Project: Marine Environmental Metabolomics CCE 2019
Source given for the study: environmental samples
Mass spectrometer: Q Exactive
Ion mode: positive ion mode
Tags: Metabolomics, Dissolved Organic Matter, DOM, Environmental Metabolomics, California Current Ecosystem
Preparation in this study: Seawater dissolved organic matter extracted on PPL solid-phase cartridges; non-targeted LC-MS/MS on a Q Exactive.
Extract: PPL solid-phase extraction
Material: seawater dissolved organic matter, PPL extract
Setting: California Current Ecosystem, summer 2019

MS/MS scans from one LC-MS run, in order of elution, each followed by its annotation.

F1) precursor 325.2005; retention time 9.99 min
[81.071,694] C6H9+, [93.070,527] C7H9+, [95.086,679] C7H11+, [107.086,711] C8H11+, [109.065,518] C7H9O+, [109.102,637] C8H13+, [119.086,565] C9H11+, [121.101,822],
[133.101,621], [145.101,627], [161.096,770], [209.117,574] C12H17O3+, [269.138,519], [275.164,1000] C17H23O3+
ID: The ion is C18H29O5+. Estimated probability 1.00.

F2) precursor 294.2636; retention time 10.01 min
[85.102,192] C6H13+, [89.060,1000], [107.071,60] C4H11O3+, [119.086,25], [133.086,310], [151.097,809] C6H15O4+, [215.201,35], [248.200,24],
[277.238,255] C15H33O4+
ID: Ion C15H36NO4+, likely [M+NH4]+ of C15H32O4; structure open. Likely class: Organooxygen compounds. Estimated probability 0.99.
Possible structures for C15H32O4 [M+NH4]+ (probability): 2-[2-(2-nonoxyethoxy)ethoxy]ethanol, CCCCCCCCCOCCOCCOCCO, p=0.45; 2-[2-[2-(7-methyloctoxy)ethoxy]ethoxy]ethanol, CC(C)CCCCCCOCCOCCOCCO, p=0.04; none of these, p=0.51

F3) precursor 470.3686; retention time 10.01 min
[81.070,238] C6H9+, [89.060,1000] C4H9O2+, [93.070,197] C7H9+, [95.086,292] C7H11+, [98.097,305], [105.070,229] C8H9+, [107.086,322] C8H11+, [109.102,218] C8H13+,
[121.101,270], [126.022,260], [133.086,641], [133.101,210], [140.107,196], [145.101,190]
ID: The ion is C23H52NO8+. Estimated probability 1.00.

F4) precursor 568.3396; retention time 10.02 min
[86.097,267] C5H12N+, [91.055,28], [93.070,27], [95.050,29], [95.086,35], [104.107,834] C5H14NO+, [105.070,28], [107.086,33],
[119.086,35], [125.000,106] C2H6O4P+, [145.101,28], [184.073,1000] C5H15NO4P+, [550.332,57] C30H49NO6P+, [568.342,146] C30H51NO7P+ precursor
ID: [M+H]+ of LPC 22:6, C30H50NO7P (rule-based lipid annotation).

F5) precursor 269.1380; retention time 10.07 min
[95.086,182] C7H11+, [109.101,147] C8H13+, [121.101,137], [125.023,311] C6H5O3+, [145.101,134], [153.091,166] C9H13O2+, [157.050,201] C7H9O4+, [161.133,221] C12H17+,
[181.086,676] C10H13O3+, [209.117,906] C12H17O3+, [213.112,1000] C11H17O4+, [215.179,229], [237.112,355] C13H17O4+, [251.201,612]
ID: Ion C14H21O5+, likely [M+H]+ of C14H20O5; structure open. Estimated probability 0.94.

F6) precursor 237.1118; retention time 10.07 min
[95.086,151] C7H11+, [107.086,141] C8H11+, [109.102,129] C8H13+, [111.044,211] C6H7O2+, [119.086,130] C9H11+, [121.101,194], [135.117,116] C10H15+, [153.055,194] C8H9O3+,
[159.117,128], [163.112,127] C11H15O+, [181.122,155] C11H17O2+, [191.106,224] C12H15O2+, [209.117,1000] C12H17O3+, [219.174,138]
ID: The ion is C13H17O4+. Estimated probability 0.99.

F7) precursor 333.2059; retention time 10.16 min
[85.102,825] C6H13+, [95.086,436] C7H11+, [105.070,464] C8H9+, [107.086,520] C8H11+, [109.102,515] C8H13+, [119.086,605] C9H11+, [121.102,436], [133.101,491],
[145.101,476], [157.101,502], [159.117,906], [171.117,470] C13H15+, [315.195,539] C20H27O3+, [333.206,1000] C20H29O4+ precursor
ID: The ion is C20H29O4+. Estimated probability 0.99.

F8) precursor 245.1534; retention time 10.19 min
[121.101,70], [143.085,104] C11H11+, [145.101,94], [149.096,104] C10H13O+, [157.101,143], [163.075,93] C10H11O2+, [171.117,124] C13H15+, [185.096,76] C13H13O+,
[185.132,215] C14H17+, [189.091,76] C12H13O2+, [199.148,174] C15H19+, [209.133,72] C16H17+, [227.143,222] C16H19O+, [245.153,1000] C16H21O2+ precursor
ID: The ion is C16H21O2+. Estimated probability 1.00.
